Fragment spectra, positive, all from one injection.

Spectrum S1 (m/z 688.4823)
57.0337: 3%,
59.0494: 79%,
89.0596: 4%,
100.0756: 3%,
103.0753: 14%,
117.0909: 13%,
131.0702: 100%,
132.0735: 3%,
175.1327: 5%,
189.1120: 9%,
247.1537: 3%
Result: Ion C33H70NO13+, likely [M+NH4]+ of C33H66O13; structure open. Likely class: Organooxygen compounds. Eluted at 5.8 min.
Structure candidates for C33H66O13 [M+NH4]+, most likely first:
- CC(O)COC(C)COC(C)COC(C)COC(C)COC(C)COC(C)COC(C)COC(C)COC(C)COC(C)C(=O)O (in silico), p=0.10
- CC(O)COC(C)COC(C)COC(C)COC(C)COC(C)COC(C)COC(C)COC(C)COC(C)COCCC(=O)O, p=0.08
- none of these, p=0.82
Peaks:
- 189.1120 C9H17O4+
- 175.1327 C9H19O3+
- 131.0702 C6H11O3+
- 117.0909 C6H13O2+
- 103.0753 C5H11O2+
- 89.0596 C4H9O2+
- 59.0494 C3H7O+

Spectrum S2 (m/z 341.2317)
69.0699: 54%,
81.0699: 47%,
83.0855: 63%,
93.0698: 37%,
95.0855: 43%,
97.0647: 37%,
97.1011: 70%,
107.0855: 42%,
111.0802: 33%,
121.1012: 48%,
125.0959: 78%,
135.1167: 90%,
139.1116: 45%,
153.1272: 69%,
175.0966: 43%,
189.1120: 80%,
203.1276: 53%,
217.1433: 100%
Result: Composition C19H33O5+; not identified further. Eluted at 5.9 min.
Peaks:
- 217.1433 C11H21O4+
- 203.1276 C10H19O4+
- 189.1120 C9H17O4+
- 175.0966 C8H15O4+
- 153.1272 C10H17O+
- 139.1116 C9H15O+
- 135.1167 C10H15+
- 125.0959 C8H13O+
- 121.1012 C9H13+
- 111.0802 C7H11O+
- 107.0855 C8H11+
- 97.1011 C7H13+
- 97.0647 C6H9O+
- 95.0855 C7H11+
- 93.0698 C7H9+
- 83.0855 C6H11+
- 81.0699 C6H9+
- 69.0699 C5H9+

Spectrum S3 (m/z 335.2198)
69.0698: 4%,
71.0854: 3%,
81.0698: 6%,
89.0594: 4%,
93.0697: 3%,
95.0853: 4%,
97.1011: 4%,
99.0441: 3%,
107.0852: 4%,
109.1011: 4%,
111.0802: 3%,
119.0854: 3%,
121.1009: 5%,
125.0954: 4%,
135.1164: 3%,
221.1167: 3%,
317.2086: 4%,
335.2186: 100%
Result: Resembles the [M+H-H2O]+ spectrum of FA 18:3;O2 (m/z 293.2111); the precursor differs by +C2H2O. That gives C20H31O4+. The scaffold is a hypothesis. Eluted at 5.9 min.
Peaks:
- 335.2186 C20H31O4+ precursor
- 135.1164 C10H15+
- 125.0954 C8H13O+
- 121.1009 C9H13+
- 119.0854 C9H11+
- 111.0802 C7H11O+
- 109.1011 C8H13+
- 107.0852 C8H11+
- 99.0441 C5H7O2+
- 97.1011 C7H13+
- 95.0853 C7H11+
- 93.0697 C7H9+
- 81.0698 C6H9+
- 69.0698 C5H9+

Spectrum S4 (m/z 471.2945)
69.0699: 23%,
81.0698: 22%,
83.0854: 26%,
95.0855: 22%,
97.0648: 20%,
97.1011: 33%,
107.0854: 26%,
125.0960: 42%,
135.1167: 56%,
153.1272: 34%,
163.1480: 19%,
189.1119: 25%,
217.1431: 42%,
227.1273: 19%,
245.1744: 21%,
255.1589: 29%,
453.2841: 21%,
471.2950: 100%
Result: Ion formula probably C25H43O8+. Eluted at 5.9 min.
Peaks:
- 471.2950 C25H43O8+ precursor
- 453.2841 C25H41O7+
- 255.1589 C14H23O4+
- 245.1744 C13H25O4+
- 227.1273 C12H19O4+
- 217.1431 C11H21O4+
- 189.1119 C9H17O4+
- 163.1480 C12H19+
- 153.1272 C10H17O+
- 135.1167 C10H15+
- 125.0960 C8H13O+
- 107.0854 C8H11+
- 97.1011 C7H13+
- 97.0648 C6H9O+
- 95.0855 C7H11+
- 83.0854 C6H11+
- 81.0698 C6H9+
- 69.0699 C5H9+

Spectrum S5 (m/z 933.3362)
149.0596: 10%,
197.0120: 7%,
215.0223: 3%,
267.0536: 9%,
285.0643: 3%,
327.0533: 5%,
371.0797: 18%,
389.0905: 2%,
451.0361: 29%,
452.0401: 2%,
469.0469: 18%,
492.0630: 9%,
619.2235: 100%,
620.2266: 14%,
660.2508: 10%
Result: No confident match or formula. Eluted at 6.0 min.

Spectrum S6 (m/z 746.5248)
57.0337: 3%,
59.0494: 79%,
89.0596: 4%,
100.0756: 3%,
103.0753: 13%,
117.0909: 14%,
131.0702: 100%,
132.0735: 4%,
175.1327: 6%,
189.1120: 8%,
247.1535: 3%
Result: Ion C36H76NO14+, likely [M+NH4]+ of C36H72O14; structure open. Eluted at 6.1 min.
Structure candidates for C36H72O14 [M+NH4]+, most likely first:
- CC(O)COC(C)COC(C)COC(C)COC(C)COC(C)COC(C)COC(C)COC(C)COC(C)COC(C)COCCC(=O)O, p=0.16
- none of these, p=0.84
Peaks:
- 189.1120 C9H17O4+
- 175.1327 C9H19O3+
- 131.0702 C6H11O3+
- 117.0909 C6H13O2+
- 103.0753 C5H11O2+
- 59.0494 C3H7O+

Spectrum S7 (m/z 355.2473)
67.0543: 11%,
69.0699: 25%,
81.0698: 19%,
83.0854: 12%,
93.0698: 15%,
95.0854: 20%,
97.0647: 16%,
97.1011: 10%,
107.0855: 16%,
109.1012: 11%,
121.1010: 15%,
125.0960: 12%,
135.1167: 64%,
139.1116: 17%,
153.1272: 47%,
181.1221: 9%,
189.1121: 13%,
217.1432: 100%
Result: Level 3: related to the [M+H]+ ion of Bonactin, CCC(O)CC1CCC(C(C)C(=O)OC(C)CC2CCC(C(C)C(=O)O)O2)O1, with -CH2O2 (-46.0055 Da). Ion C20H35O5+, neutral C20H34O5. Treat the relationship as a lead only. Eluted at 6.1 min.
Peaks:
- 217.1432 C11H21O4+
- 181.1221 C11H17O2+
- 153.1272 C10H17O+
- 139.1116 C9H15O+
- 135.1167 C10H15+
- 125.0960 C8H13O+
- 121.1010 C9H13+
- 109.1012 C8H13+
- 107.0855 C8H11+
- 97.1011 C7H13+
- 97.0647 C6H9O+
- 95.0854 C7H11+
- 93.0698 C7H9+
- 83.0854 C6H11+
- 81.0698 C6H9+
- 69.0699 C5H9+
- 67.0543 C5H7+

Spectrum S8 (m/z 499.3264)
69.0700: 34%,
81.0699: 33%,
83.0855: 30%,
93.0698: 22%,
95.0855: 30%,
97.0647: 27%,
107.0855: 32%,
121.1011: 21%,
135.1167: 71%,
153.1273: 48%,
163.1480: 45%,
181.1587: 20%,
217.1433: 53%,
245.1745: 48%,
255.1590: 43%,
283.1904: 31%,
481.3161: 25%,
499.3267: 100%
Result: Ion formula probably C27H47O8+. Eluted at 6.2 min.
Peaks:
- 499.3267 C27H47O8+ precursor
- 481.3161 C27H45O7+
- 283.1904 C16H27O4+
- 255.1590 C14H23O4+
- 245.1745 C13H25O4+
- 217.1433 C11H21O4+
- 181.1587 C12H21O+
- 163.1480 C12H19+
- 153.1273 C10H17O+
- 135.1167 C10H15+
- 121.1011 C9H13+
- 107.0855 C8H11+
- 97.0647 C6H9O+
- 95.0855 C7H11+
- 93.0698 C7H9+
- 83.0855 C6H11+
- 81.0699 C6H9+
- 69.0700 C5H9+

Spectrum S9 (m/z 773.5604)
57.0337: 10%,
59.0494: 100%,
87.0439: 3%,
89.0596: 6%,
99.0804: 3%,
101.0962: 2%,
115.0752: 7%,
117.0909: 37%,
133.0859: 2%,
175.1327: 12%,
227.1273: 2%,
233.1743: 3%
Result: Composition C39H81O14+; not identified further. Eluted at 6.4 min.
Peaks:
- 175.1327 C9H19O3+
- 117.0909 C6H13O2+
- 115.0752 C6H11O2+
- 89.0596 C4H9O2+
- 59.0494 C3H7O+
- 57.0337 C3H5O+

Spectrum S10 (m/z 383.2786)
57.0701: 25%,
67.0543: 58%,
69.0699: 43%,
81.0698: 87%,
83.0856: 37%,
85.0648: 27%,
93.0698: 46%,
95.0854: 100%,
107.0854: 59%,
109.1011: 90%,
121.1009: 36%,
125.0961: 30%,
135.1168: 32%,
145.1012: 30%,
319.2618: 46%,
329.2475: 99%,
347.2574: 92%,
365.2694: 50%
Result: Composition C22H39O5+; not identified further. Eluted at 6.5 min.
Peaks:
- 365.2694 C22H37O4+
- 347.2574 C22H35O3+
- 329.2475 C22H33O2+
- 319.2618 C21H35O2+
- 145.1012 C11H13+
- 135.1168 C10H15+
- 125.0961 C8H13O+
- 121.1009 C9H13+
- 109.1011 C8H13+
- 107.0854 C8H11+
- 95.0854 C7H11+
- 93.0698 C7H9+
- 85.0648 C5H9O+
- 83.0856 C6H11+
- 81.0698 C6H9+
- 69.0699 C5H9+
- 67.0543 C5H7+
- 57.0701 C4H9+

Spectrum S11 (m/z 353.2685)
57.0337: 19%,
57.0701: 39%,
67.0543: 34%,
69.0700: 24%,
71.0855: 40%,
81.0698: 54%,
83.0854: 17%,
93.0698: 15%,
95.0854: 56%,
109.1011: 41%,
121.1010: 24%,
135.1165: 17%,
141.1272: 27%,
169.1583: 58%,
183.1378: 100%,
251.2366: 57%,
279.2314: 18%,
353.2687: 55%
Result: Composition C21H37O4+; not identified further. Eluted at 6.6 min.
Peaks:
- 353.2687 C21H37O4+ precursor
- 279.2314 C18H31O2+
- 251.2366 C17H31O+
- 183.1378 C11H19O2+
- 169.1583 C11H21O+
- 141.1272 C9H17O+
- 135.1165 C10H15+
- 121.1010 C9H13+
- 109.1011 C8H13+
- 95.0854 C7H11+
- 93.0698 C7H9+
- 83.0854 C6H11+
- 81.0698 C6H9+
- 71.0855 C5H11+
- 69.0700 C5H9+
- 67.0543 C5H7+
- 57.0701 C4H9+
- 57.0337 C3H5O+

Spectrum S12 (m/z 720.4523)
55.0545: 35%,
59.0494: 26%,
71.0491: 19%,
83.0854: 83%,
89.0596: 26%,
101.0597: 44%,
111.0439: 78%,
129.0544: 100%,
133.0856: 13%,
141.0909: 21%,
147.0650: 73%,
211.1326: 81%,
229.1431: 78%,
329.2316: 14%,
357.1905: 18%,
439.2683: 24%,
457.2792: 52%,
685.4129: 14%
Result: Ion C36H66NO13+, likely [M+NH4]+ of C36H62O13; structure open. Eluted at 6.6 min.
Structure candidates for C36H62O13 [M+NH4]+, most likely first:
- O=C(O)CCCCC(=O)OCCCCCCOC(=O)CCCCC(=O)OCCCCCCOC(=O)CCCCC(=O)OCCCCCCO (in silico), p=0.12
- none of these, p=0.88
Peaks:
- 685.4129 C36H61O12+
- 457.2792 C24H41O8+
- 439.2683 C24H39O7+
- 357.1905 C18H29O7+
- 329.2316 C18H33O5+
- 229.1431 C12H21O4+
- 211.1326 C12H19O3+
- 147.0650 C6H11O4+
- 141.0909 C8H13O2+
- 133.0856 C6H13O3+
- 129.0544 C6H9O3+
- 111.0439 C6H7O2+
- 101.0597 C5H9O2+
- 89.0596 C4H9O2+
- 83.0854 C6H11+
- 71.0491 C4H7O+
- 59.0494 C3H7O+
- 55.0545 C4H7+

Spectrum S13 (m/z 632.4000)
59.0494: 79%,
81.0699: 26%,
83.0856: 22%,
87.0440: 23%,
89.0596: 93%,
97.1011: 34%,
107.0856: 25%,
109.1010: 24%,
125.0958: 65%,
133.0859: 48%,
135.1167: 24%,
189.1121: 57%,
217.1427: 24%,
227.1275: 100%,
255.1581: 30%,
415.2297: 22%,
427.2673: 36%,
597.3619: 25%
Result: Ion C32H58NO11+, likely [M+NH4]+ of C32H54O11; structure open. Eluted at 6.6 min.
Peaks:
- 597.3619 C32H53O10+
- 427.2673 C23H39O7+
- 255.1581 C14H23O4+
- 227.1275 C12H19O4+
- 217.1427 C11H21O4+
- 189.1121 C9H17O4+
- 135.1167 C10H15+
- 133.0859 C6H13O3+
- 125.0958 C8H13O+
- 109.1010 C8H13+
- 107.0856 C8H11+
- 97.1011 C7H13+
- 89.0596 C4H9O2+
- 87.0440 C4H7O2+
- 83.0856 C6H11+
- 81.0699 C6H9+
- 59.0494 C3H7O+

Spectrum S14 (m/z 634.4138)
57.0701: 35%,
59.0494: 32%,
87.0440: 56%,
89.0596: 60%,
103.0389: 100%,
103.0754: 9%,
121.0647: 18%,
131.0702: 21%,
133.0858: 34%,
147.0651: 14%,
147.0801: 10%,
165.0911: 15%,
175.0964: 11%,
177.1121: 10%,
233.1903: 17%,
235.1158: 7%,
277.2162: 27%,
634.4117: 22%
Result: Ion C32H60NO11+, likely [M+NH4]+ of C32H56O11; structure open. Eluted at 6.7 min.
Structure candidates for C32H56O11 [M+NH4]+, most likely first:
- CC(C)(C)CC(C)(C)c1ccc(OCCOCCOCCOCCOCCOCCOCCOCCOCC(=O)O)cc1 (in silico), p=0.09
- CCCCCCCCc1ccccc1OCCOCCOCCOCCOCCOCCOCCOCCOCC(=O)O, p=0.06
- CCCCCCCCc1ccc(OCCOCCOCCOCCOCCOCCOCCOCCOCC(=O)O)cc1, p=0.03
- none of these, p=0.82
Peaks:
- 634.4117 C32H60NO11+ precursor
- 277.2162 C18H29O2+
- 233.1903 C16H25O+
- 177.1121 C8H17O4+
- 175.0964 C8H15O4+
- 165.0911 C10H13O2+
- 147.0801 C10H11O+
- 147.0651 C6H11O4+
- 133.0858 C6H13O3+
- 131.0702 C6H11O3+
- 121.0647 C8H9O+
- 103.0754 C5H11O2+
- 103.0389 C4H7O3+
- 89.0596 C4H9O2+
- 87.0440 C4H7O2+
- 59.0494 C3H7O+
- 57.0701 C4H9+

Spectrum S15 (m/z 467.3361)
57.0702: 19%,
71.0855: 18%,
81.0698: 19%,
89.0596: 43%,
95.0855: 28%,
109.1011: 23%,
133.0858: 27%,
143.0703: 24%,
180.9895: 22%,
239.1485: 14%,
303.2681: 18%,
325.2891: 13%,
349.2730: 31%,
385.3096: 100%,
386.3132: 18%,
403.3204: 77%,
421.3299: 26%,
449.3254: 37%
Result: Ion formula probably C27H47O6+. Eluted at 7.6 min.
Peaks:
- 449.3254 C27H45O5+
- 421.3299 C26H45O4+
- 403.3204 C26H43O3+
- 385.3096 C26H41O2+
- 349.2730 C22H37O3+
- 325.2891 C24H37+
- 303.2681 C21H35O+
- 239.1485 C10H23O6+
- 143.0703 C7H11O3+
- 109.1011 C8H13+
- 95.0855 C7H11+
- 81.0698 C6H9+
- 71.0855 C5H11+
- 57.0702 C4H9+

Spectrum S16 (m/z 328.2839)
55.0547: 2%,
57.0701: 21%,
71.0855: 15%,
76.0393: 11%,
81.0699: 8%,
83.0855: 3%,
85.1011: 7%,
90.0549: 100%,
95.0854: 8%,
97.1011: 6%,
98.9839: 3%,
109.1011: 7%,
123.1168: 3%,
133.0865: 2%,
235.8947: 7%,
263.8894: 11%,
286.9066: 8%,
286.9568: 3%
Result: [M+H]+, C19H37NO3, CCCCCCCCCCCCCCCC(=O)NC(C)C(=O)O, Ala-C16:0 [level 2] The spectrum does not place double bonds or branches. Eluted at 7.7 min.
Peaks:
- 123.1168 C9H15+
- 109.1011 C8H13+
- 97.1011 C7H13+
- 95.0854 C7H11+
- 90.0549 C3H8NO2+
- 85.1011 C6H13+
- 83.0855 C6H11+
- 81.0699 C6H9+
- 71.0855 C5H11+
- 57.0701 C4H9+
- 55.0547 C4H7+

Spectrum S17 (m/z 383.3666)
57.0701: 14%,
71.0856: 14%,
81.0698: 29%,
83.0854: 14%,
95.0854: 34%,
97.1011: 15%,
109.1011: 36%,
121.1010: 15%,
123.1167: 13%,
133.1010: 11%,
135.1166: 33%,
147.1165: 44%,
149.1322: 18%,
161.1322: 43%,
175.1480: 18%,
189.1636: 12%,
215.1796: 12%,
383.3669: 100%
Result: Composition C28H47+; not identified further. Likely class: Steroids and steroid derivatives. Eluted at 8.9 min.
Structure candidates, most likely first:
- Campesterol, CC(C)C(C)CCC(C)C1CCC2C3CC=C4CC(O)CCC4(C)C3CCC12C as [M+H-H2O]+, p=0.26
- 6alpha-hydroxycampestanol, CC(C)C(C)CCC(C)C1CCC2C3CC(O)C4CC(O)CCC4(C)C3CCC12C as [M+H-2H2O]+, p=0.04
- none of these, p=0.70
Peaks:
- 383.3669 C28H47+ precursor
- 215.1796 C16H23+
- 189.1636 C14H21+
- 175.1480 C13H19+
- 161.1322 C12H17+
- 149.1322 C11H17+
- 147.1165 C11H15+
- 135.1166 C10H15+
- 133.1010 C10H13+
- 123.1167 C9H15+
- 121.1010 C9H13+
- 109.1011 C8H13+
- 97.1011 C7H13+
- 95.0854 C7H11+
- 83.0854 C6H11+
- 81.0698 C6H9+
- 71.0856 C5H11+
- 57.0701 C4H9+

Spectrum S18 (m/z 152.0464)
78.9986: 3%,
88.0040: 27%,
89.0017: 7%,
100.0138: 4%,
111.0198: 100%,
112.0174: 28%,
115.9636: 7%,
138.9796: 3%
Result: Unassigned. Eluted at 9.3 min.

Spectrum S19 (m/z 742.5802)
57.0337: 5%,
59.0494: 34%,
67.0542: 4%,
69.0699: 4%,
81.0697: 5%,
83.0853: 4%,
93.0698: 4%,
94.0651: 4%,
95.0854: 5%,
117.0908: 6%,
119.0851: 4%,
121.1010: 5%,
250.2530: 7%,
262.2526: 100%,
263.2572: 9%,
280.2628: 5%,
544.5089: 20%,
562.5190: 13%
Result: Lipid HexCer 36:2;O3 (C42H79NO9, [M+H]+); chains and positions are not fixed. Eluted at 10.0 min.
Peaks:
- 562.5190 C36H68NO3+
- 544.5089 C36H66NO2+
- 280.2628 C18H34NO+
- 262.2526 C18H32N+
- 250.2530 C17H32N+
- 121.1010 C9H13+
- 119.0851 C9H11+
- 117.0908 C6H13O2+
- 95.0854 C7H11+
- 94.0651 C6H8N+
- 83.0853 C6H11+
- 81.0697 C6H9+
- 69.0699 C5H9+
- 67.0542 C5H7+
- 59.0494 C3H7O+
- 57.0337 C3H5O+

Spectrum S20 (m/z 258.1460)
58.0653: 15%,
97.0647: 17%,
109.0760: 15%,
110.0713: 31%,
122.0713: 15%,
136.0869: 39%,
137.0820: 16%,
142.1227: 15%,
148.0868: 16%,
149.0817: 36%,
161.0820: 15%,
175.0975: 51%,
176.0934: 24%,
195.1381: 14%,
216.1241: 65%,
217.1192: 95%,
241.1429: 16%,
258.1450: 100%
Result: Composition C12H16N7+; not identified further. This ion alone may not settle the call. Eluted at 10.5 min.
Peaks:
- 258.1450 C12H16N7+ precursor
- 217.1192 C10H13N6+
- 216.1241 C11H14N5+
- 176.0934 C8H10N5+
- 175.0975 C9H11N4+
- 161.0820 C8H9N4+
- 149.0817 C7H9N4+
- 148.0868 C8H10N3+
- 137.0820 C6H9N4+
- 136.0869 C7H10N3+
- 122.0713 C6H8N3+
- 110.0713 C5H8N3+
- 109.0760 C6H9N2+
- 58.0653 C3H8N+

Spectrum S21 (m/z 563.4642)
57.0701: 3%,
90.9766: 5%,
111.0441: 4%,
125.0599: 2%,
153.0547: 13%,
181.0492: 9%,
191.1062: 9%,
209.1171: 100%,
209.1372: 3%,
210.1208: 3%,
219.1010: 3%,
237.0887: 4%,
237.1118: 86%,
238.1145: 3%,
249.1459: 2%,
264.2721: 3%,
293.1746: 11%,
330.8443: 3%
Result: Composition C35H63O5+; not identified further. Eluted at 11.0 min.
Peaks:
- 293.1746 C17H25O4+
- 237.1118 C13H17O4+
- 209.1171 C12H17O3+
- 191.1062 C12H15O2+
- 181.0492 C9H9O4+
- 153.0547 C8H9O3+

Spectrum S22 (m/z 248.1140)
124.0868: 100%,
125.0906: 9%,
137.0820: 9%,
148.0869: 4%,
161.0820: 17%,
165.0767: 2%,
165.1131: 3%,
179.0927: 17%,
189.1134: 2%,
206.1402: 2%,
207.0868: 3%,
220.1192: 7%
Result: Ion formula probably C11H14N5O2+. Eluted at 11.2 min.
Peaks:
- 220.1192 C10H14N5O+
- 179.0927 C8H11N4O+
- 161.0820 C8H9N4+
- 148.0869 C8H10N3+
- 137.0820 C6H9N4+
- 124.0868 C6H10N3+

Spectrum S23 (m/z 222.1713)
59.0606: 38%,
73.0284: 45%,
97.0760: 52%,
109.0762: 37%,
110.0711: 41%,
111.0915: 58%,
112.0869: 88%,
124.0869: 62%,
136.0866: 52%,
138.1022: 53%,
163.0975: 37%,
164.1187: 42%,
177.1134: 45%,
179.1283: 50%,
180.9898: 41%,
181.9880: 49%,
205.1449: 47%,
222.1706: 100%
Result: Ion C11H20N5+, likely [M+H]+ of C11H19N5; structure open. Eluted at 11.7 min.
Peaks:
- 222.1706 C11H20N5+ precursor
- 205.1449 C11H17N4+
- 179.1283 C9H15N4+
- 164.1187 C9H14N3+
- 163.0975 C8H11N4+
- 138.1022 C7H12N3+
- 136.0866 C7H10N3+
- 124.0869 C6H10N3+
- 112.0869 C5H10N3+
- 111.0915 C6H11N2+
- 110.0711 C5H8N3+
- 109.0762 C6H9N2+
- 97.0760 C5H9N2+
- 59.0606 C2H7N2+

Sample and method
Source given for the study: built environment
MS platform: Q Exactive
Setting: research building
Surface location: couch_Rarmrest
Extract: 50% ethanol
Material: leather surface swab
Method: C18 positive ESI Q Exactive Plus
Project: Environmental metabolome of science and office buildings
